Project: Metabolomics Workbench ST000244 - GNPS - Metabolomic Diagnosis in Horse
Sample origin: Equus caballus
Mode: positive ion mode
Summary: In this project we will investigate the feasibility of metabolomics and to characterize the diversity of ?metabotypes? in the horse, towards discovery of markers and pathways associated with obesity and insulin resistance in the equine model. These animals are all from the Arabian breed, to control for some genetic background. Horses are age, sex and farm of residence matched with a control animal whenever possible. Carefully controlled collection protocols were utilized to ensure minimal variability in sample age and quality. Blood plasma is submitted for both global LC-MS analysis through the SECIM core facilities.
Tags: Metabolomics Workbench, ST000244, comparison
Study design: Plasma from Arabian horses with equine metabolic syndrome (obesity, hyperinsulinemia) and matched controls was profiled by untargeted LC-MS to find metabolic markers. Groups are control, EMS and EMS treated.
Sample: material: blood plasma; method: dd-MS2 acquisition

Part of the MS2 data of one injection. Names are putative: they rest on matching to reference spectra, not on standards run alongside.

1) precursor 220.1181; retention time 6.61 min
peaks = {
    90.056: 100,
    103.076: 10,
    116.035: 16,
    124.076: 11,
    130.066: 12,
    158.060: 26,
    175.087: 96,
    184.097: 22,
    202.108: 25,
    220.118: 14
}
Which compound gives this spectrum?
Main product ions: 202.108 C9H16NO4+, 184.097 C9H14NO3+, 130.066 C9H8N+, 124.076 C7H10NO+, 116.035 C4H6NO3+, 90.056 C3H8NO2+. Best structure, with high confidence: pantothenic acid, CC(C)(CO)C(O)C(=O)NCCC(=O)O (C9H17NO5, [M+H]+). Estimated probability 0.95.
Chance of each structure for C9H17NO5 [M+H]+: pantothenic acid, CC(C)(CO)C(O)C(=O)NCCC(=O)O: 0.95; not listed: 0.05

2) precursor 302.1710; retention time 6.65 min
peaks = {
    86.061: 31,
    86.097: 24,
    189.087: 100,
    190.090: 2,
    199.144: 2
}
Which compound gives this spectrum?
Fragments: 189.087 C7H13N2O4+, 86.061 C4H8NO+. C13H24N3O5+; most likely C13H23N3O5 as [M+H]+. No structure assigned. Likely class: Carboxylic acids and derivatives. Estimated probability 1.00.
Chance of each structure for C13H23N3O5 [M+H]+: CC(C)CC(N)C(=O)N1CC(O)CC1C(=O)NCC(=O)O (in silico): 0.09; CCC(C)C(N)C(=O)N1CC(O)CC1C(=O)NCC(=O)O (in silico): 0.06; not listed: 0.85

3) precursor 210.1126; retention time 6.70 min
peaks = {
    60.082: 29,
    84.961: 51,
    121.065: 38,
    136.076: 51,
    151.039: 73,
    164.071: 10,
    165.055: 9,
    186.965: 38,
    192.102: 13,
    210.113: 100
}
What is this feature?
Assigned ions: 151.039 C8H7O3+, 136.076 C8H10NO+, 121.065 C8H9O+. Composition C11H16NO3+; not identified further. Estimated probability 0.90.

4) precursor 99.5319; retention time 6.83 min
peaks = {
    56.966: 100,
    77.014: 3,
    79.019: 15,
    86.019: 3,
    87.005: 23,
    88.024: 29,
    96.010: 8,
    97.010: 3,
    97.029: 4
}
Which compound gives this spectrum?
Unassigned.

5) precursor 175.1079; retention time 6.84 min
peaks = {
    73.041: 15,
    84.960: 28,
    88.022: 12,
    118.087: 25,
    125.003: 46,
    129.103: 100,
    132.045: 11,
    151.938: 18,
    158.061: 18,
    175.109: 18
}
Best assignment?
Main product ions: 129.103 C6H13N2O+, 118.087 C5H12NO2+, 73.041 C2H5N2O+. C7H15N2O3+; most likely C7H14N2O3 as [M+H]+. No structure assigned. Likely class: Carboxylic acids and derivatives. Estimated probability 0.98.

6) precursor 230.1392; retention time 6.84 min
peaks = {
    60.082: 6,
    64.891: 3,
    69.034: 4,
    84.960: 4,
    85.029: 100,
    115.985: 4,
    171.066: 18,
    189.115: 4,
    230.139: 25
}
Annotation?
Fragment formulas: 171.066 C8H11O4+, 85.029 C4H5O2+, 60.082 C3H10N+. [M+H]+ of CAR 4:1, C11H19NO4 (rule-based lipid annotation).

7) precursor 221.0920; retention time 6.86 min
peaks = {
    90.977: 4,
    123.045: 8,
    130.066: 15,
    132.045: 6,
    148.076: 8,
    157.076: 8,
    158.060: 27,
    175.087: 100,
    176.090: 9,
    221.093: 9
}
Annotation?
Fragments: 175.087 C10H11N2O+, 158.060 C10H8NO+, 157.076 C10H9N2+, 148.076 C9H10NO+, 130.066 C9H8N+, 123.045 C7H7O2+. C11H13N2O3+; most likely C11H12N2O3 as [M+H]+. No structure assigned. Estimated probability 0.94.
Chance of each structure for C11H12N2O3 [M+H]+: Oxindolylalanine, NC(CC1C(=O)Nc2ccccc21)C(=O)O: 0.40; O=C(O)C1CC2c3ccccc3NOC2N1: 0.04; 2-(3-amino-2-oxo-3,4-dihydro-1H-quinolin-4-yl)acetic acid, NC1C(=O)Nc2ccccc2C1CC(=O)O: 0.04; O=C(O)C1CC2(O)c3ccccc3NC2N1: 0.03; not listed: 0.49

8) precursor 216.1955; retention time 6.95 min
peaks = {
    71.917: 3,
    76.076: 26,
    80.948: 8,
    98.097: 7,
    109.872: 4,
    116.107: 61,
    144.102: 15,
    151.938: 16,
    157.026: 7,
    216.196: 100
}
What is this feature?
Main product ions: 144.102 C7H14NO2+, 116.107 C6H14NO+, 76.076 C3H10NO+. C12H26NO2+; most likely C12H25NO2 as [M+H]+. No structure assigned. Estimated probability 0.92.
Chance of each structure for C12H25NO2 [M+H]+: 1-(2-hydroxypropyl)-2,2,6,6-tetramethylpiperidin-4-ol, CC(O)CN1C(C)(C)CC(O)CC1(C)C: 0.46; 1-(2-methoxyethyl)-2,2,6,6-tetramethylpiperidin-4-ol, COCCN1C(C)(C)CC(O)CC1(C)C: 0.04; 1-(3-hydroxypropyl)-2,2,6,6-tetramethylpiperidin-4-ol, CC1(C)CC(O)CC(C)(C)N1CCCO (in silico): 0.04; 2,2,6,6-tetramethyl-1-propan-2-yloxypiperidin-4-ol, CC(C)ON1C(C)(C)CC(O)CC1(C)C: 0.03; not listed: 0.43

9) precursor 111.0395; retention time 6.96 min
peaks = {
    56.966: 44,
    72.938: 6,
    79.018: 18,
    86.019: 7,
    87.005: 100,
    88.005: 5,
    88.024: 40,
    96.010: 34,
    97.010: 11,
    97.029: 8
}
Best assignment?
Unknown.

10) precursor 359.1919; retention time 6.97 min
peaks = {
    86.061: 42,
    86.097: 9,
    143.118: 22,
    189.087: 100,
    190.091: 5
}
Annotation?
Fragment formulas: 189.087 C7H13N2O4+, 143.118 C7H15N2O+, 86.061 C4H8NO+. C15H27N4O6+; most likely C15H26N4O6 as [M+H]+. No structure assigned. Likely class: Carboxylic acids and derivatives. Estimated probability 1.00.
Chance of each structure for C15H26N4O6 [M+H]+: CC(C)CC(NC(=O)CN)C(=O)N1CC(O)CC1C(=O)NCC(=O)O (in silico): 0.10; CCC(C)C(NC(=O)CN)C(=O)N1CC(O)CC1C(=O)NCC(=O)O (in silico): 0.04; not listed: 0.86

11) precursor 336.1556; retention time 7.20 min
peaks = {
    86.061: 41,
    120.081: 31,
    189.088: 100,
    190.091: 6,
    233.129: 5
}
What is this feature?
Main product ions: 233.129 C13H17N2O2+, 189.088 C7H13N2O4+, 120.081 C8H10N+, 86.061 C4H8NO+. C16H22N3O5+; most likely C16H21N3O5 as [M+H]+. No structure assigned. Likely class: Carboxylic acids and derivatives. Estimated probability 1.00.
Chance of each structure for C16H21N3O5 [M+H]+: NC(Cc1ccccc1)C(=O)N1CC(O)CC1C(=O)NCC(=O)O (in silico): 0.22; not listed: 0.78

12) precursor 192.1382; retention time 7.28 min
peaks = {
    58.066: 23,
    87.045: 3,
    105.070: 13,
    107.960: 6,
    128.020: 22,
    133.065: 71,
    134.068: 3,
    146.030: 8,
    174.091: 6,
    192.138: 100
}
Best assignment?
Composition C12H18NO+; not identified further. Estimated probability 0.91.
Chance of each structure for C12H18NO [M]+: (4-acetylphenyl)methyl-trimethylazanium, CC(=O)c1ccc(C[N+](C)(C)C)cc1: 0.30; not listed: 0.70

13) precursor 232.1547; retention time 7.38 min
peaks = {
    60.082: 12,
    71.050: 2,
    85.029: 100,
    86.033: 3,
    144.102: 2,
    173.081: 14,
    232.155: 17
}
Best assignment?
Losses: C3H9N (trimethylamine) to 173.081. Marker ions: 85.029 acylcarnitine marker. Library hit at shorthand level: CAR 4:0 | C11H21NO4 | [M+H]+. (acylcarnitine)

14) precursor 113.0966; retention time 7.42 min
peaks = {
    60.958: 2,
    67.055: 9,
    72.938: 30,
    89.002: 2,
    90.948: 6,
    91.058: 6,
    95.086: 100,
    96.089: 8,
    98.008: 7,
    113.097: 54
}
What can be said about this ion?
C7H13O+; most likely C7H12O as [M+H]+. No structure assigned. Likely class: Organooxygen compounds. Estimated probability 0.95.
Chance of each structure for C7H12O [M+H]+: 2-methylcyclohexanone, CC1CCCCC1=O: 0.37; 4-Heptenal, CCC=CCCC=O: 0.08; not listed: 0.55

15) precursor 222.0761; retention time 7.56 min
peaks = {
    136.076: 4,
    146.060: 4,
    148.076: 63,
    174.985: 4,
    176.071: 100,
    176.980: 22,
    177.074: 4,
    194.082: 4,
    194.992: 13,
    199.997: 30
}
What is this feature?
Main product ions: 194.082 C10H12NO3+, 176.071 C10H10NO2+, 148.076 C9H10NO+. C11H12NO4+; most likely C11H11NO4 as [M+H]+. No structure assigned. Estimated probability 0.99.

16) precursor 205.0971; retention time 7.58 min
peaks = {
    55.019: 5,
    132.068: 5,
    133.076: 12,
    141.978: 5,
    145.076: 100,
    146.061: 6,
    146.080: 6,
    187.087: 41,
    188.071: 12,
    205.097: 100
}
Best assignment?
Main product ions: 188.071 C11H10NO2+, 187.087 C11H11N2O+, 145.076 C9H9N2+, 133.076 C8H9N2+. C11H13N2O2+; most likely C11H12N2O2 as [M+H]+. No structure assigned. Estimated probability 0.99.

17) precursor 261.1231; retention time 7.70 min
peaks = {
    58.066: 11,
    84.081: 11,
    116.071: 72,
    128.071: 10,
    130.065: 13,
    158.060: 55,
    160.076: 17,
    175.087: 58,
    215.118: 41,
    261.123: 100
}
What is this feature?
Fragment formulas: 175.087 C10H11N2O+, 116.071 C5H10NO2+. C14H17N2O3+; most likely C14H16N2O3 as [M+H]+. No structure assigned. Likely class: Carboxylic acids and derivatives. Estimated probability 0.89.
Chance of each structure for C14H16N2O3 [M+H]+: CC1(C)NC(C(=O)O)CC12C(O)=Nc1ccccc12 (in silico): 0.13; CCC1NC(C(=O)O)CC12C(=O)Nc1ccccc12 (in silico): 0.05; not listed: 0.82

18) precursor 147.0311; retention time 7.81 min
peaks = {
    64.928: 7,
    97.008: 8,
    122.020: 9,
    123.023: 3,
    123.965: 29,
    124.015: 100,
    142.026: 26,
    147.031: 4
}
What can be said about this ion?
No annotation.

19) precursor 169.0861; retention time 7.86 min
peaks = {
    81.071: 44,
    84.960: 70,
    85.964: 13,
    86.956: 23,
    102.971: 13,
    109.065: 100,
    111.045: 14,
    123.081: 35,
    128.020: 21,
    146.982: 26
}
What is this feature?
Fragment formulas: 123.081 C8H11O+, 111.045 C6H7O2+, 109.065 C7H9O+, 81.071 C6H9+. C9H13O3+; most likely C9H12O3 as [M+H]+. No structure assigned. Estimated probability 0.92.
Chance of each structure for C9H12O3 [M+H]+: methyl 4-methyl-5-oxocyclohex-2-ene-1-carboxylate, COC(=O)C1C=CC(C)C(=O)C1: 0.22; (1-methyl-2-oxocyclopent-3-en-1-yl)methyl acetate, CC(=O)OCC1(C)CC=CC1=O: 0.08; methyl 2,4-dimethylidene-5-oxohexanoate, C=C(CC(=C)C(=O)OC)C(C)=O: 0.03; not listed: 0.67

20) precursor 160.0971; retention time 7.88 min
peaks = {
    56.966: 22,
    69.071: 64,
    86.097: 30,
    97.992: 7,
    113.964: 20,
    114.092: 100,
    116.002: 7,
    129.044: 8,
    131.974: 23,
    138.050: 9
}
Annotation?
Fragment formulas: 114.092 C6H12NO+, 86.097 C5H12N+, 69.071 C5H9+. C7H14NO3+; most likely C7H13NO3 as [M+H]+. No structure assigned. Likely class: Carboxylic acids and derivatives. Estimated probability 0.98.
Chance of each structure for C7H13NO3 [M+H]+: 2-formamido-3-methylpentanoic acid, CCC(C)C(NC=O)C(=O)O: 0.32; 2-formamido-4-methylpentanoic acid, CC(C)CC(NC=O)C(=O)O: 0.12; not listed: 0.56

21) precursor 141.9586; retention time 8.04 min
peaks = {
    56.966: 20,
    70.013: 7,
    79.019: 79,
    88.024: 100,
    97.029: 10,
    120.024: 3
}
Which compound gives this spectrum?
Not annotated.

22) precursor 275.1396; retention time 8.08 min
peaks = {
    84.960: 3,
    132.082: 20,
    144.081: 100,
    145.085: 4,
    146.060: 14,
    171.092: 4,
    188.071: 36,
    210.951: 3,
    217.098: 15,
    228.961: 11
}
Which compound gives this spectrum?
Peaks explained: 217.098 C12H13N2O2+, 188.071 C11H10NO2+, 146.060 C9H8NO+, 144.081 C10H10N+, 132.082 C9H10N+. C15H19N2O3+; most likely C15H18N2O3 as [M+H]+. No structure assigned. Likely class: Carboxylic acids and derivatives. Estimated probability 0.99.
Chance of each structure for C15H18N2O3 [M+H]+: CC(=O)CCNC(Cc1c[nH]c2ccccc12)C(=O)O (in silico): 0.21; not listed: 0.79

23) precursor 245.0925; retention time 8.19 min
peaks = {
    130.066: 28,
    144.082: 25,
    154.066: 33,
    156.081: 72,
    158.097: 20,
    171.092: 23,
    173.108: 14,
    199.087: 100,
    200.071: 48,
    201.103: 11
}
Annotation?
Peaks explained: 200.071 C12H10NO2+, 199.087 C12H11N2O+, 156.081 C11H10N+. C13H13N2O3+; most likely C13H12N2O3 as [M+H]+. No structure assigned. Estimated probability 0.91.
Chance of each structure for C13H12N2O3 [M+H]+: O=Cn1c2c(c3ccccc31)CC(C(=O)O)NC2: 0.28; 4-(1H-indol-3-yl)-5-oxopyrrolidine-2-carboxylic acid, O=C(O)C1CC(c2c[nH]c3ccccc23)C(=O)N1: 0.09; O=C1Cc2[nH]c3ccccc3c2CC(C(=O)O)N1: 0.05; not listed: 0.58

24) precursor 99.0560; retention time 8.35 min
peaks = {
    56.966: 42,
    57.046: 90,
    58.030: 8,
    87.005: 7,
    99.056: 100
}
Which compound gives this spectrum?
Assigned ions: 58.030 C2H4NO+, 57.046 C2H5N2+. C4H7N2O+; most likely C4H6N2O as [M+H]+. No structure assigned. Estimated probability 0.95.
Chance of each structure for C4H6N2O [M+H]+: 3,5-dimethyl-1,2,4-oxadiazole, Cc1noc(C)n1: 0.12; not listed: 0.88

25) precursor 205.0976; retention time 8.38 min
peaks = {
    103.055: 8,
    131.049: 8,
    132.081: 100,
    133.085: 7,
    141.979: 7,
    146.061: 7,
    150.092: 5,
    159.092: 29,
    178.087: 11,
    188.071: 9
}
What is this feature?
Fragment formulas: 159.092 C10H11N2+, 132.081 C9H10N+. C11H13N2O2+; most likely C11H12N2O2 as [M+H]+. No structure assigned. Likely class: Carboxylic acids and derivatives. Estimated probability 0.97.
Chance of each structure for C11H12N2O2 [M+H]+: N#CCNC(Cc1ccccc1)C(=O)O (in silico): 0.17; not listed: 0.83

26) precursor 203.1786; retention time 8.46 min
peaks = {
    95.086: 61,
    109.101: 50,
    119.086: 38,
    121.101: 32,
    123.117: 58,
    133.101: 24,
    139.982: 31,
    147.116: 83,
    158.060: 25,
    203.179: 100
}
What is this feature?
Main product ions: 147.116 C11H15+, 123.117 C9H15+, 95.086 C7H11+. Composition C15H23+; not identified further. Estimated probability 1.00.

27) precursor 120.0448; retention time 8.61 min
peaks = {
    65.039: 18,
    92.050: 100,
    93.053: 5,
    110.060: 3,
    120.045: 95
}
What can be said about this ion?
Assigned ions: 92.050 C6H6N+, 65.039 C5H5+. Best structure, with high confidence: 2-Aminobenzoic acid, Nc1ccccc1C(=O)O (C7H7NO2, [M+H-H2O]+). Estimated probability 0.94.
Chance of each structure for C7H7NO2 [M+H-H2O]+: 2-Aminobenzoic acid, Nc1ccccc1C(=O)O: 0.94; not listed: 0.06

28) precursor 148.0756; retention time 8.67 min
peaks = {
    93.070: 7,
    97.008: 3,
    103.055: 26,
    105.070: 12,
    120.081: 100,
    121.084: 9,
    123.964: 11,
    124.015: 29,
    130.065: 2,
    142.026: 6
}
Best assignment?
Fragments: 120.081 C8H10N+, 105.070 C8H9+, 103.055 C8H7+, 93.070 C7H9+. Composition C9H10NO+; not identified further. Estimated probability 1.00.
Chance of each structure for C9H11NO2 [M+H-H2O]+: Phenylalanine, NC(Cc1ccccc1)C(=O)O: 0.18; not listed: 0.82

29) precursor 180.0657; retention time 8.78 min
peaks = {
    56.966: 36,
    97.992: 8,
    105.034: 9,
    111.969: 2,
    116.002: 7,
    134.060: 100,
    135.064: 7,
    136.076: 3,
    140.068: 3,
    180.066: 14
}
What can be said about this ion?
Assigned ions: 134.060 C8H8NO+, 105.034 C7H5O+. C9H10NO3+; most likely C9H9NO3 as [M+H]+. No structure assigned. Estimated probability 0.95.

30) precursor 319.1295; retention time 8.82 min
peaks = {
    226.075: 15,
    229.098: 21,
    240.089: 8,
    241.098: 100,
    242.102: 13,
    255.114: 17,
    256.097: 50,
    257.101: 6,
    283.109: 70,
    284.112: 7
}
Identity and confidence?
C16H19N2O5+; most likely C16H18N2O5 as [M+H]+. No structure assigned. Estimated probability 0.99.
Chance of each structure for C16H18N2O5 [M+H]+: C=CC1=C(C)C(=O)NC1(O)C=C1NC(=O)C(CCC(=O)O)=C1C: 0.19; C=CC1=C(C)C(=O)NC1=CC1(O)NC(=O)C(CCC(=O)O)=C1C: 0.08; C=CC1=C(C)C(O)(C=C2NC(=O)C(CCC(=O)O)=C2C)NC1=O: 0.06; not listed: 0.67
